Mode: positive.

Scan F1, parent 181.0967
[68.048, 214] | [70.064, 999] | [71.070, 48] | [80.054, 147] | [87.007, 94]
Composition C9H13N2O2+; not identified further. Estimated probability 0.93. Elutes at 0.6 min.
Peak assignments: m/z 68.048 C4H6N+ | m/z 70.064 C4H8N+

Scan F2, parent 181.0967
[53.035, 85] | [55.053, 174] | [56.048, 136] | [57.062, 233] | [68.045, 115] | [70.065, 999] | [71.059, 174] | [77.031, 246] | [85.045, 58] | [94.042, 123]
Composition C9H13N2O2+; not identified further. Estimated probability 0.99. Elutes at 0.6 min.
Peak assignments: m/z 55.053 C4H7+ | m/z 56.048 C3H6N+ | m/z 70.065 C4H8N+ | m/z 71.059 C3H7N2+

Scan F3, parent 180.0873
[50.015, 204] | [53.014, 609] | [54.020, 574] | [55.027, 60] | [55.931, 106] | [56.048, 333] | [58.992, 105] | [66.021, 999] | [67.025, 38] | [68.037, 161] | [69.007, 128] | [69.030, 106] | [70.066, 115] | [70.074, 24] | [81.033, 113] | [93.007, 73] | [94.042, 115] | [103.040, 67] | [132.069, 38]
Ion C7H10N5O+, likely [M+H]+ of C7H9N5O; structure open. Estimated probability 0.90. Elutes at 0.7 min.
Candidates, with the chance of each: 12% 7-Ethyl-guanine, CC[n+]1c[nH]c2nc(N)[nH]c(=O)c21 as [M+H]+ | 10% CN(C)c1nc2nc[nH]c2c(=O)[nH]1 as [M+H]+ | 3% N2-Ethyl-guanine, CCNc1nc2nc[nH]c2c(=O)[nH]1 as [M+H]+ | 3% 2-amino-9-ethyl-1,7-dihydropurin-9-ium-6-one, CC[n+]1c[nH]c2c(=O)[nH]c(N)nc21 as [M+H]+ | 72% something else
Peak assignments: m/z 53.014 C2HN2+ | m/z 56.048 C3H6N+ | m/z 69.007 C2HN2O+ | m/z 70.066 C4H8N+ | m/z 93.007 C4HN2O+ (C3H9N3 lost)

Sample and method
Sample origin: Antarctic bacteria
Acquired on: Agilent QTOF
Sample metadata: medium: M1
Project: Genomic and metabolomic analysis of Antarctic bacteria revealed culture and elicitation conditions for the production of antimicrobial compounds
